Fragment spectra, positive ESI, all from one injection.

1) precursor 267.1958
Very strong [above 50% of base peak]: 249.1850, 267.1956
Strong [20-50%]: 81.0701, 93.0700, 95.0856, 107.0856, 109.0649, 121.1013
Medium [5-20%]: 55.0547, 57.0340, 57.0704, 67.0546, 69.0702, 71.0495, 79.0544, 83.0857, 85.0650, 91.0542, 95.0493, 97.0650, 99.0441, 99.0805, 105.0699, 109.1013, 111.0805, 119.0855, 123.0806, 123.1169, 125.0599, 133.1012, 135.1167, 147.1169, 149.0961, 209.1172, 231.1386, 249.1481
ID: The ion is C16H27O3+. (p = 1.00). It comes off at 4.5 min.
Peak assignments: 55.0547: C4H7+ | 57.0340: C3H5O+ | 57.0704: C4H9+ | 67.0546: C5H7+ | 69.0702: C5H9+ | 71.0495: C4H7O+ | 79.0544: C6H7+ | 81.0701: C6H9+ | 83.0857: C6H11+ | 85.0650: C5H9O+ | 91.0542: C7H7+ | 93.0700: C7H9+ | 95.0493: C6H7O+ | 95.0856: C7H11+ | 97.0650: C6H9O+ | 99.0441: C5H7O2+ | 99.0805: C6H11O+ | 105.0699: C8H9+ | 107.0856: C8H11+ | 109.0649: C7H9O+ | 109.1013: C8H13+ | 111.0805: C7H11O+ | 119.0855: C9H11+ | 123.0806: C8H11O+ | 123.1169: C9H15+ | 125.0599: C7H9O2+ | 133.1012: C10H13+ | 135.1167: C10H15+ | 147.1169: C11H15+ | 149.0961: C10H13O+ | 209.1172: C12H17O3+ loss of C4H10 | 249.1850: C16H25O2+ loss of H2O | 267.1956: C16H27O3+ precursor

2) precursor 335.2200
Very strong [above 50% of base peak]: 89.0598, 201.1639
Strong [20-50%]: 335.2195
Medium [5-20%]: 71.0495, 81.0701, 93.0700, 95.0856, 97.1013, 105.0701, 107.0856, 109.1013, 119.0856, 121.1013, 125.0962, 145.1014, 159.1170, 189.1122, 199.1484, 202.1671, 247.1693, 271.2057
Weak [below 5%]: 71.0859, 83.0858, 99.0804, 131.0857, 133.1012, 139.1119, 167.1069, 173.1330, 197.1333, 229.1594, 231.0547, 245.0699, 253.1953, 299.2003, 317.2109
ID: Ion C20H31O4+, likely [M+H]+ of C20H30O4; structure open. (p = 0.95). It comes off at 4.7 min.
Peak assignments: 71.0495: C4H7O+ | 81.0701: C6H9+ | 83.0858: C6H11+ | 93.0700: C7H9+ | 95.0856: C7H11+ | 97.1013: C7H13+ | 105.0701: C8H9+ | 107.0856: C8H11+ | 109.1013: C8H13+ | 119.0856: C9H11+ | 131.0857: C10H11+ | 145.1014: C11H13+ | 159.1170: C12H15+ | 167.1069: C10H15O2+ | 189.1122: C9H17O4+ | 199.1484: C15H19+ | 201.1639: C15H21+ | 247.1693: C16H23O2+ loss of C4H8O2 | 271.2057: C19H27O+ loss of CH2O2 + H2O | 335.2195: C20H31O4+ precursor
Structure candidates for C20H30O4 [M+H]+, most likely first: CC(C)C1(O)C=C2C(=O)CC3C(C)(C(=O)O)CCCC3(C)C2CC1 8% | CC1(C(=O)O)CCCC2(C)C3CC4OC(C)(C)C4(O)C=C3CCC12 4% | something else 88%

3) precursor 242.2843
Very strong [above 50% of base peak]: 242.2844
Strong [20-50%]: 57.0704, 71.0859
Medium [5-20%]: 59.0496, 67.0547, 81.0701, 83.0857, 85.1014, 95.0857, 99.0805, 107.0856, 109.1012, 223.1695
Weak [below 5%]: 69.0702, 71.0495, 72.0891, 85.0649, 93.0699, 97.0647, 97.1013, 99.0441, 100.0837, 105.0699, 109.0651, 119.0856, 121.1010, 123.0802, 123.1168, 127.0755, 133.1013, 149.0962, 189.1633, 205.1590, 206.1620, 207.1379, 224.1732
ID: The ion is C16H36N+. (p = 1.00). It comes off at 4.7 min.
Peak assignments: 57.0704: C4H9+ | 69.0702: C5H9+ | 71.0859: C5H11+ | 83.0857: C6H11+ | 85.1014: C6H13+ | 97.1013: C7H13+ | 242.2844: C16H36N+ precursor

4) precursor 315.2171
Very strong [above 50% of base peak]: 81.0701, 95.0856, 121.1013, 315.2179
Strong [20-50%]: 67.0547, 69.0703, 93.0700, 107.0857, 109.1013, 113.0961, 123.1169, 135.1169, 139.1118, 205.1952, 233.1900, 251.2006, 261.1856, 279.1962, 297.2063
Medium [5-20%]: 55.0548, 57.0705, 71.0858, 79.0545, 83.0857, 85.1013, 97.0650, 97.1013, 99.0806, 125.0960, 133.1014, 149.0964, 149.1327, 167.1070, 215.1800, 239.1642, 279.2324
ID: The ion is C17H31O5+. (p = 1.00). It comes off at 4.6 min.
Peak assignments: 55.0548: C4H7+ | 57.0705: C4H9+ | 67.0547: C5H7+ | 69.0703: C5H9+ | 71.0858: C5H11+ | 79.0545: C6H7+ | 81.0701: C6H9+ | 83.0857: C6H11+ | 85.1013: C6H13+ | 93.0700: C7H9+ | 95.0856: C7H11+ | 97.0650: C6H9O+ | 97.1013: C7H13+ | 99.0806: C6H11O+ | 107.0857: C8H11+ | 109.1013: C8H13+ | 113.0961: C7H13O+ | 123.1169: C9H15+ | 133.1014: C10H13+ | 135.1169: C10H15+ | 139.1118: C9H15O+ | 149.0964: C10H13O+ | 149.1327: C11H17+ | 167.1070: C10H15O2+ | 205.1952: C15H25+ | 215.1800: C16H23+ | 233.1900: C16H25O+ loss of CH6O4 | 239.1642: C14H23O3+ loss of C3H8O2 | 251.2006: C16H27O2+ loss of CH2O2 + H2O | 261.1856: C17H25O2+ loss of 3 H2O | 279.1962: C17H27O3+ loss of 2 H2O | 297.2063: C17H29O4+ loss of H2O | 315.2179: C17H31O5+ precursor

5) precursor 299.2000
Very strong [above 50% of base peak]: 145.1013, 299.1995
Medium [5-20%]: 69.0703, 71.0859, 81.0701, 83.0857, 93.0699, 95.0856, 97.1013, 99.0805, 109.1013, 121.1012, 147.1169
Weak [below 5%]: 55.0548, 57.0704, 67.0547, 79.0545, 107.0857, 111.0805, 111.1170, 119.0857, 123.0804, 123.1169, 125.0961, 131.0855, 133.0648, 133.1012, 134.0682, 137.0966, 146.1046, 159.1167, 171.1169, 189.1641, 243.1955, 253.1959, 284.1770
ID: The ion is C20H27O2+. (p = 1.00). It comes off at 4.6 min.
Peak assignments: 55.0548: C4H7+ | 57.0704: C4H9+ | 67.0547: C5H7+ | 69.0703: C5H9+ | 71.0859: C5H11+ | 81.0701: C6H9+ | 83.0857: C6H11+ | 93.0699: C7H9+ | 95.0856: C7H11+ | 97.1013: C7H13+ | 99.0805: C6H11O+ | 107.0857: C8H11+ | 109.1013: C8H13+ | 111.1170: C8H15+ | 119.0857: C9H11+ | 123.0804: C8H11O+ | 123.1169: C9H15+ | 133.0648: C9H9O+ | 133.1012: C10H13+ | 145.1013: C11H13+ | 147.1169: C11H15+ | 171.1169: C13H15+ | 189.1641: C14H21+ | 253.1959: C19H25+ loss of CH2O2 | 299.1995: C20H27O2+ precursor

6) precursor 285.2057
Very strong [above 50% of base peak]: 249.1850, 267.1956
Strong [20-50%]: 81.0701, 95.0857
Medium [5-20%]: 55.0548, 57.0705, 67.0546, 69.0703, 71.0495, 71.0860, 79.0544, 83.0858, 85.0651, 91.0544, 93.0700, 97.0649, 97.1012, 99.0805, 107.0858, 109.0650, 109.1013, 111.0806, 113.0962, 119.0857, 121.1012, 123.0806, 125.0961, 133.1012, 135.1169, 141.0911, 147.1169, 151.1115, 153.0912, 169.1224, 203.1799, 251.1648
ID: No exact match. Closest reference: FA 18:2;O3 ([M+H-H2O]+ 311.2217), shifted by -26.0157 (-C2H2). 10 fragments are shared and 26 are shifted. Ion formula C16H29O4+. The formula is firmer than the structure. It comes off at 4.6 min.
Peak assignments: 55.0548: C4H7+ | 57.0705: C4H9+ | 67.0546: C5H7+ | 69.0703: C5H9+ | 71.0495: C4H7O+ | 71.0860: C5H11+ | 79.0544: C6H7+ | 81.0701: C6H9+ | 83.0858: C6H11+ | 85.0651: C5H9O+ | 91.0544: C7H7+ | 93.0700: C7H9+ | 95.0857: C7H11+ | 97.0649: C6H9O+ | 97.1012: C7H13+ | 99.0805: C6H11O+ | 107.0858: C8H11+ | 109.0650: C7H9O+ | 109.1013: C8H13+ | 111.0806: C7H11O+ | 119.0857: C9H11+ | 123.0806: C8H11O+ | 133.1012: C10H13+ | 135.1169: C10H15+ | 147.1169: C11H15+ | 151.1115: C10H15O+ | 169.1224: C10H17O2+ | 203.1799: C15H23+ loss of CH6O4 | 249.1850: C16H25O2+ loss of 2 H2O | 267.1956: C16H27O3+ loss of H2O

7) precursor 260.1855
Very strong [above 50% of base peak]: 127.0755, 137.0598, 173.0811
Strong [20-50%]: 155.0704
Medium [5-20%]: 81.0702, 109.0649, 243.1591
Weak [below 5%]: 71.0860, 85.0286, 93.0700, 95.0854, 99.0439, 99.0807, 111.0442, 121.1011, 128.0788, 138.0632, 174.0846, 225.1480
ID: Ion C13H26NO4+, likely [M+NH4]+ of C13H22O4; structure open. (p = 0.99). It comes off at 4.6 min.
Peak assignments: 71.0860: C5H11+ | 81.0702: C6H9+ | 85.0286: C4H5O2+ | 99.0807: C6H11O+ | 109.0649: C7H9O+ | 111.0442: C6H7O2+ | 127.0755: C7H11O2+ | 137.0598: C8H9O2+ | 173.0811: C8H13O4+ loss of C5H13N | 225.1480: C13H21O3+ loss of H2O + NH3 | 243.1591: C13H23O4+ loss of NH3

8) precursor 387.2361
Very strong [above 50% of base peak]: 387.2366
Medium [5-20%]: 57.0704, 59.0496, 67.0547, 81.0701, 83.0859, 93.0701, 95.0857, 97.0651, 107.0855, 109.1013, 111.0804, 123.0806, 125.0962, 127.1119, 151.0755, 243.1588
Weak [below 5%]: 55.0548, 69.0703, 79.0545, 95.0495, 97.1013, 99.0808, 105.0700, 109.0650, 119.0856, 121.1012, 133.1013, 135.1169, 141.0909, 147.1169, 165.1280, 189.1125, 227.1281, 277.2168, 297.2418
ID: Formula only (level 4): C20H34O7, [M+H]+. It comes off at 4.5 min.
Peak assignments: 55.0548: C4H7+ | 57.0704: C4H9+ | 59.0496: C3H7O+ | 67.0547: C5H7+ | 69.0703: C5H9+ | 79.0545: C6H7+ | 81.0701: C6H9+ | 83.0859: C6H11+ | 93.0701: C7H9+ | 95.0495: C6H7O+ | 95.0857: C7H11+ | 97.0651: C6H9O+ | 97.1013: C7H13+ | 99.0808: C6H11O+ | 105.0700: C8H9+ | 107.0855: C8H11+ | 109.0650: C7H9O+ | 109.1013: C8H13+ | 111.0804: C7H11O+ | 119.0856: C9H11+ | 123.0806: C8H11O+ | 127.1119: C8H15O+ | 133.1013: C10H13+ | 135.1169: C10H15+ | 141.0909: C8H13O2+ | 147.1169: C11H15+ | 151.0755: C9H11O2+ | 165.1280: C11H17O+ | 189.1125: C9H17O4+ | 227.1281: C12H19O4+ | 243.1588: C13H23O4+ | 277.2168: C18H29O2+ | 297.2418: C18H33O3+ loss of C2H2O4 | 387.2366: C20H35O7+ precursor

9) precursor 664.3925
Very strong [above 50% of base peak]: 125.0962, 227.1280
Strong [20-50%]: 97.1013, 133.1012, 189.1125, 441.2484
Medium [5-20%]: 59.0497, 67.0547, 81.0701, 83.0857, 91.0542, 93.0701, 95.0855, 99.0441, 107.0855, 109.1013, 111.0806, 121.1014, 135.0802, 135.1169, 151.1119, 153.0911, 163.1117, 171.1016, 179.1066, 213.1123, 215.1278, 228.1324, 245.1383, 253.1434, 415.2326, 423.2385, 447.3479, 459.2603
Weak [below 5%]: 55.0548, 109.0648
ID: Ion C32H58NO13+, likely [M+NH4]+ of C32H54O13; structure open. (p = 0.98). It comes off at 4.7 min.
Peak assignments: 55.0548: C4H7+ | 59.0497: C3H7O+ | 67.0547: C5H7+ | 81.0701: C6H9+ | 83.0857: C6H11+ | 91.0542: C7H7+ | 93.0701: C7H9+ | 95.0855: C7H11+ | 97.1013: C7H13+ | 99.0441: C5H7O2+ | 107.0855: C8H11+ | 109.0648: C7H9O+ | 109.1013: C8H13+ | 111.0806: C7H11O+ | 133.1012: C10H13+ | 135.0802: C9H11O+ | 135.1169: C10H15+ | 151.1119: C10H15O+ | 153.0911: C9H13O2+ | 163.1117: C11H15O+ | 171.1016: C9H15O3+ | 179.1066: C11H15O2+ | 189.1125: C9H17O4+ | 213.1123: C11H17O4+ | 215.1278: C11H19O4+ | 227.1280: C12H19O4+ | 245.1383: C12H21O5+ | 253.1434: C14H21O4+ | 415.2326: C21H35O8+ | 441.2484: C23H37O8+ | 447.3479: C28H47O4+ | 459.2603: C23H39O9+

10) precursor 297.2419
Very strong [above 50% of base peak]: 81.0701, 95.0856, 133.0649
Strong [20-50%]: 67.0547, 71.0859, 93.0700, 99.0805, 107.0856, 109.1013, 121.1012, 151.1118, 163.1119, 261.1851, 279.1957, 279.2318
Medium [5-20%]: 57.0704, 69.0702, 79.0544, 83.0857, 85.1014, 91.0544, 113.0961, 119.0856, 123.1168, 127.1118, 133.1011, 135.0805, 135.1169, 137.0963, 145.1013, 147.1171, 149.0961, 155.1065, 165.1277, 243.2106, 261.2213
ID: The ion is C18H33O3+. (p = 1.00). It comes off at 4.7 min.
Peak assignments: 57.0704: C4H9+ | 67.0547: C5H7+ | 69.0702: C5H9+ | 71.0859: C5H11+ | 79.0544: C6H7+ | 81.0701: C6H9+ | 83.0857: C6H11+ | 85.1014: C6H13+ | 91.0544: C7H7+ | 93.0700: C7H9+ | 95.0856: C7H11+ | 99.0805: C6H11O+ | 107.0856: C8H11+ | 109.1013: C8H13+ | 113.0961: C7H13O+ | 119.0856: C9H11+ | 123.1168: C9H15+ | 127.1118: C8H15O+ | 133.0649: C9H9O+ | 133.1011: C10H13+ | 135.0805: C9H11O+ | 135.1169: C10H15+ | 137.0963: C9H13O+ | 145.1013: C11H13+ | 147.1171: C11H15+ | 149.0961: C10H13O+ | 151.1118: C10H15O+ | 155.1065: C9H15O2+ | 163.1119: C11H15O+ | 165.1277: C11H17O+ | 243.2106: C18H27+ loss of 3 H2O | 261.2213: C18H29O+ loss of 2 H2O | 279.2318: C18H31O2+ loss of H2O

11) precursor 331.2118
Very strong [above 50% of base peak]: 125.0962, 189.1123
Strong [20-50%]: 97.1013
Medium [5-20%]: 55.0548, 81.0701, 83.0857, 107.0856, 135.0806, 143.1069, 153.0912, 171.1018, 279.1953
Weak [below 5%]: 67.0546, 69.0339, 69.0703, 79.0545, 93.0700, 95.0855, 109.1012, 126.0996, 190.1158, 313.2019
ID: Ion C17H31O6+, likely [M+H]+ of C17H30O6; structure open. (p = 0.98). It comes off at 4.4 min.
Peak assignments: 55.0548: C4H7+ | 67.0546: C5H7+ | 81.0701: C6H9+ | 83.0857: C6H11+ | 97.1013: C7H13+ | 107.0856: C8H11+ | 135.0806: C9H11O+ | 143.1069: C8H15O2+ | 153.0912: C9H13O2+ | 171.1018: C9H15O3+ | 189.1123: C9H17O4+
Structure candidates for C17H30O6 [M+H]+, most likely first: O=C(O)CCCCCCCOC(=O)CCCCCCCC(=O)O (in silico) 10% | something else 90%

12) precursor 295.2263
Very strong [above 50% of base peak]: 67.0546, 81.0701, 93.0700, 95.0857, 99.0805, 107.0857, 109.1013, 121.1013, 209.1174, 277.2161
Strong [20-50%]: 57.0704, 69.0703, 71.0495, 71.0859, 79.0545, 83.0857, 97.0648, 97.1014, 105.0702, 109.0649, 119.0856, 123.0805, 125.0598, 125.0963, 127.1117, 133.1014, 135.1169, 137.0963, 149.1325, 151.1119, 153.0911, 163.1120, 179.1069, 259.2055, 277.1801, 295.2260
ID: The ion is C18H31O3+. (p = 1.00). It comes off at 4.4 min.
Peak assignments: 57.0704: C4H9+ | 67.0546: C5H7+ | 69.0703: C5H9+ | 71.0495: C4H7O+ | 71.0859: C5H11+ | 79.0545: C6H7+ | 81.0701: C6H9+ | 83.0857: C6H11+ | 93.0700: C7H9+ | 95.0857: C7H11+ | 97.0648: C6H9O+ | 97.1014: C7H13+ | 99.0805: C6H11O+ | 105.0702: C8H9+ | 107.0857: C8H11+ | 109.0649: C7H9O+ | 109.1013: C8H13+ | 119.0856: C9H11+ | 123.0805: C8H11O+ | 125.0598: C7H9O2+ | 127.1117: C8H15O+ | 133.1014: C10H13+ | 135.1169: C10H15+ | 137.0963: C9H13O+ | 149.1325: C11H17+ | 151.1119: C10H15O+ | 153.0911: C9H13O2+ | 163.1120: C11H15O+ | 179.1069: C11H15O2+ | 209.1174: C12H17O3+ loss of C6H14 | 259.2055: C18H27O+ loss of 2 H2O | 277.2161: C18H29O2+ loss of H2O | 295.2260: C18H31O3+ precursor

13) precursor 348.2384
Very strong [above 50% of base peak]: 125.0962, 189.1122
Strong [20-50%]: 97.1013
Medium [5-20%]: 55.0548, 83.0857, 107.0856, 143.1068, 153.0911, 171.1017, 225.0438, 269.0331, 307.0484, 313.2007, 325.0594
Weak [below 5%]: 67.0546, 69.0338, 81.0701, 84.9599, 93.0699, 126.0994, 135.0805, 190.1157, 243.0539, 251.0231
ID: Ion C17H34NO6+, likely [M+NH4]+ of C17H30O6; structure open. Class: Fatty Acyls. (p = 0.93). It comes off at 4.4 min.
Peak assignments: 55.0548: C4H7+ | 83.0857: C6H11+ | 97.1013: C7H13+ | 107.0856: C8H11+ | 135.0805: C9H11O+ | 143.1068: C8H15O2+ | 153.0911: C9H13O2+ | 171.1017: C9H15O3+ | 189.1122: C9H17O4+ | 313.2007: C17H29O5+ loss of H2O + NH3

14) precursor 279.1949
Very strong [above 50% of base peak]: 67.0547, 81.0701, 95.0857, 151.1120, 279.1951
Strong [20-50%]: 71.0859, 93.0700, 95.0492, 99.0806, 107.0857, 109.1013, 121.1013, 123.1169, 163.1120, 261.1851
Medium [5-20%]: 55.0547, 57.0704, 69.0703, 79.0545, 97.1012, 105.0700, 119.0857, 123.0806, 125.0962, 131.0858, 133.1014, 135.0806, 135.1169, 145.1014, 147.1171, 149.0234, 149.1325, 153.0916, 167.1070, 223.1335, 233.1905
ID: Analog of FA 18:3;O; mass difference -16.0313, -CH4. (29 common, 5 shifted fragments) That gives C17H26O3 ([M+H]+). Treat the relationship as a lead only. It comes off at 4.4 min.
Peak assignments: 55.0547: C4H7+ | 57.0704: C4H9+ | 67.0547: C5H7+ | 69.0703: C5H9+ | 71.0859: C5H11+ | 79.0545: C6H7+ | 81.0701: C6H9+ | 93.0700: C7H9+ | 95.0492: C6H7O+ | 95.0857: C7H11+ | 97.1012: C7H13+ | 99.0806: C6H11O+ | 105.0700: C8H9+ | 107.0857: C8H11+ | 109.1013: C8H13+ | 119.0857: C9H11+ | 123.0806: C8H11O+ | 123.1169: C9H15+ | 131.0858: C10H11+ | 133.1014: C10H13+ | 135.0806: C9H11O+ | 135.1169: C10H15+ | 145.1014: C11H13+ | 147.1171: C11H15+ | 149.1325: C11H17+ | 151.1120: C10H15O+ | 163.1120: C11H15O+ | 261.1851: C17H25O2+ loss of H2O | 279.1951: C17H27O3+ precursor

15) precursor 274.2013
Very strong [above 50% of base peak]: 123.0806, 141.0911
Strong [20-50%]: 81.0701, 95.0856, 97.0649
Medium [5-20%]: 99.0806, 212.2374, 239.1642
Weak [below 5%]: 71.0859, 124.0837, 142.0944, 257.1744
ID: The ion is C14H28NO4+. (p = 1.00). It comes off at 4.7 min.
Peak assignments: 81.0701: C6H9+ | 95.0856: C7H11+ | 97.0649: C6H9O+ | 99.0806: C6H11O+ | 123.0806: C8H11O+ | 141.0911: C8H13O2+ | 239.1642: C14H23O3+ loss of H2O + NH3 | 257.1744: C14H25O4+ loss of NH3

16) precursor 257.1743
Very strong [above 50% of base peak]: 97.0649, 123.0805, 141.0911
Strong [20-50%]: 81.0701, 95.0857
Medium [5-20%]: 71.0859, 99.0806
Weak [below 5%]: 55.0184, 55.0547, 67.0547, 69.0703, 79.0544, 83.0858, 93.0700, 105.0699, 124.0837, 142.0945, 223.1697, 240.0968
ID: The ion is C14H25O4+. (p = 0.99). It comes off at 4.7 min.
Peak assignments: 71.0859: C5H11+ | 79.0544: C6H7+ | 81.0701: C6H9+ | 95.0857: C7H11+ | 97.0649: C6H9O+ | 99.0806: C6H11O+ | 123.0805: C8H11O+ | 141.0911: C8H13O2+

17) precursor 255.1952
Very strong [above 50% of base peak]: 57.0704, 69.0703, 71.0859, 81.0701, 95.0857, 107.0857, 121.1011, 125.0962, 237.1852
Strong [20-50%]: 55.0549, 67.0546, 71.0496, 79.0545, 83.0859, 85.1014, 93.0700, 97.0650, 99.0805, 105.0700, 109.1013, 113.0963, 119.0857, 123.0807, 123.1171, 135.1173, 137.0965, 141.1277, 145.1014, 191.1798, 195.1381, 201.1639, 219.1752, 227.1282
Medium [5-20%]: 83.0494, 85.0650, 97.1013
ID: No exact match. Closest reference: 8-hydroxy-8-(3-octyloxiran-2-yl)octanoic acid, CCCCCCCCC1OC1C(O)CCCCCCC(=O)O ([M+H-H2O]+ 297.2424), shifted by -42.0470 (-C3H6). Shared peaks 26, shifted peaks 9. That gives C15H27O3+. The formula is firmer than the structure. It comes off at 4.6 min.
Peak assignments: 55.0549: C4H7+ | 57.0704: C4H9+ | 67.0546: C5H7+ | 69.0703: C5H9+ | 71.0859: C5H11+ | 79.0545: C6H7+ | 81.0701: C6H9+ | 83.0494: C5H7O+ | 83.0859: C6H11+ | 85.0650: C5H9O+ | 85.1014: C6H13+ | 93.0700: C7H9+ | 95.0857: C7H11+ | 97.0650: C6H9O+ | 97.1013: C7H13+ | 99.0805: C6H11O+ | 105.0700: C8H9+ | 107.0857: C8H11+ | 109.1013: C8H13+ | 113.0963: C7H13O+ | 119.0857: C9H11+ | 123.0807: C8H11O+ | 123.1171: C9H15+ | 135.1173: C10H15+ | 137.0965: C9H13O+ | 141.1277: C9H17O+ | 191.1798: C14H23+ loss of CH2O2 + H2O | 201.1639: C15H21+ loss of 3 H2O | 219.1752: C15H23O+ loss of 2 H2O | 237.1852: C15H25O2+ loss of H2O

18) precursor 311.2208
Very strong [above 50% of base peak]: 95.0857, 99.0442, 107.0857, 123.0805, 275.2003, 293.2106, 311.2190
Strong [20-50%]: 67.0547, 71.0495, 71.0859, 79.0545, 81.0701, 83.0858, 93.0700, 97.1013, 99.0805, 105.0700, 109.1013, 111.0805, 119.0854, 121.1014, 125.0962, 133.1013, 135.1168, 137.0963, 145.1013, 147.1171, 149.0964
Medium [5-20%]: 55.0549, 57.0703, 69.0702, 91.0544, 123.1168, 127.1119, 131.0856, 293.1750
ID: Unknown. It comes off at 4.5 min.

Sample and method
Source: Homo sapiens
MS platform: Q Exactive
Preparation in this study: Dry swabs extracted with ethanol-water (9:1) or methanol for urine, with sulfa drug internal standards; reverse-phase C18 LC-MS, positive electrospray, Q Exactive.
Extract: ethanol-water (9:1)
Method: C18 positive ESI, Q Exactive
Material: oral cavity
Clinical group: healthy
Data set: Amerindians UrbanizationGradient
